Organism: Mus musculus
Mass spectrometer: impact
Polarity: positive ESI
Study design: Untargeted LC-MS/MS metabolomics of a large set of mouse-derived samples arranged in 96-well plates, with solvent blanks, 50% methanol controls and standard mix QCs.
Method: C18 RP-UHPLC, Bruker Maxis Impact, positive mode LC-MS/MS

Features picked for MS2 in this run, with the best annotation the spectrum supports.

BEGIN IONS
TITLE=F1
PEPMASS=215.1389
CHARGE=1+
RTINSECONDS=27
70.064 28 C4H8N+ pyrrolinium (proline/pyrrolidine immonium)
72.080 32 C4H10N+ valine immonium
84.080 4 C5H10N+
116.070 100 C5H10NO2+ (loss of C5H9NO)
117.071 5
125.068 4
129.101 3 C6H13N2O+ (loss of C4H6O2)
END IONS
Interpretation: [M+H]+ of Valylproline (C10H18N2O3); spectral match. CC(C)C(N)C(=O)N1CCCC1C(=O)O Regioisomers cannot be ruled out by MS2. Compound class: Carboxylic acids and derivatives.

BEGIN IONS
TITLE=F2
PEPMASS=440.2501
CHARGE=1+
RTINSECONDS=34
70.070 3
84.080 4 C5H10N+
86.096 3
129.101 14 C6H13N2O+
130.049 9 C5H8NO3+
147.076 28 C5H11N2O3+
147.110 4
148.080 3
169.134 23 C9H17N2O+
175.090 3
197.131 4 C15H17+
201.088 5
226.153 3
227.105 5 C15H15O2+
244.128 100 C10H18N3O4+
245.133 13
437.255 3
END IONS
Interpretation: C20H34N5O6+; most likely C20H33N5O6 as [M+H]+. No structure assigned. Class: Polypeptides. (p = 0.97).
Ranked candidates for C20H33N5O6 [M+H]+: CC(C)C(NC(=O)C1CCCN1)C(=O)N1CCCC1C(=O)NC(CCC(N)=O)C(=O)O (in silico) (0.24); something else (0.76)

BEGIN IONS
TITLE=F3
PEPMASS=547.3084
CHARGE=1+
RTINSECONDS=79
84.045 8 C4H6NO+
101.071 43 C4H9N2O+
120.064 23 C4H10NO3+
138.094 3
155.116 4
173.129 100 C8H17N2O2+
174.132 12
182.128 13 C9H16N3O+
183.113 16
184.116 5
200.139 32 C9H18N3O2+
201.124 27
202.128 4
210.125 13
211.108 6 C10H15N2O3+
218.146 5
219.133 6
228.135 30
229.135 4
311.174 8
312.155 5 C14H22N3O5+
313.158 3
329.181 83
330.183 24
347.194 14 C14H27N4O6+
355.202 4
400.263 5
428.249 5 C19H34N5O6+
END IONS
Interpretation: C23H43N6O9+; most likely C23H42N6O9 as [M+H]+. No structure assigned. Class: Carboxylic acids and derivatives. (p = 0.93).
Ranked candidates for C23H42N6O9 [M+H]+: CC(C)C(NC(=O)C(CCC(N)=O)NC(=O)C(NC(=O)C(N)C(C)O)C(C)C)C(=O)NC(C(=O)O)C(C)O (in silico) (0.18); something else (0.82)

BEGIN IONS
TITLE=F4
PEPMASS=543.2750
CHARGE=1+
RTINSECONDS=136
70.066 5 C4H8N+
86.095 5 C5H12N+
115.086 12 C5H11N2O+
130.050 3
143.118 13 C7H15N2O+
148.060 4
159.075 4
185.165 3
187.068 6
198.123 18 C9H16N3O2+
217.120 2
226.117 50 C10H16N3O3+
227.118 10
241.081 9
247.127 5
258.108 26
259.092 26
260.099 3
276.118 26
277.121 4
300.157 8 C18H22NO3+
355.162 3
356.144 22
357.151 4
373.171 100
374.174 17
END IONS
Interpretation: C23H39N6O9+; most likely C23H38N6O9 as [M+H]+. No structure assigned. (p = 0.98).
Ranked candidates for C23H38N6O9 [M+H]+: CCC(C)C(NC(=O)CN)C(=O)N1CCCC1C(=O)NC(CCC(N)=O)C(=O)NC(CCC(=O)O)C(=O)O (in silico) (0.12); CC(C)CC(NC(=O)CN)C(=O)N1CCCC1C(=O)NC(CCC(N)=O)C(=O)NC(CCC(=O)O)C(=O)O (in silico) (0.09); something else (0.79)

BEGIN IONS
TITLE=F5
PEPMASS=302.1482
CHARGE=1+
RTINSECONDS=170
70.064 2
114.054 6
116.070 7
117.056 4
125.068 4
130.063 13
132.079 42 C9H10N+
142.064 8
144.079 8 C10H10N+
159.090 100 C10H11N2+
160.074 4
160.092 9
170.059 19 C11H8NO+
171.067 3
285.122 4 C16H17N2O3+ (loss of NH3)
END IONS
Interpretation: Tentative: trp-pro (C16H19N3O3, [M+H]+), [nH]1cc(CC(N)C(=O)N2CCCC2C(=O)O)c2ccccc12, or a close isomer.

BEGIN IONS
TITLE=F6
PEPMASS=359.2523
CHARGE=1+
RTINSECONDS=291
119.083 8 C9H11+
131.083 6 C10H11+
133.099 9 C10H13+
145.098 13 C11H13+
147.114 7 C11H15+
157.097 6 C7H13N2O2+
159.114 17
161.130 7 C12H17+
171.114 25 C8H15N2O2+
173.129 11 C8H17N2O2+
185.129 14 C9H17N2O2+
187.144 8 C9H19N2O2+
197.129 7
199.145 23
213.124 9
213.160 19
227.175 7 C12H23N2O2+
231.135 14
233.149 6 C10H21N2O4+
239.176 13 C13H23N2O2+
254.197 15
259.164 9 C12H23N2O4+
279.206 7 C16H27N2O2+ (loss of C2H8O3)
281.221 23 C16H29N2O2+ (loss of C2H6O3)
282.223 6
323.232 10 C18H31N2O3+ (loss of 2 H2O)
341.242 100 C18H33N2O4+ (loss of H2O)
342.244 20
END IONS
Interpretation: Formula C18H34N2O5 ([M+H]+), rings plus double bonds: 3. No structure assigned.
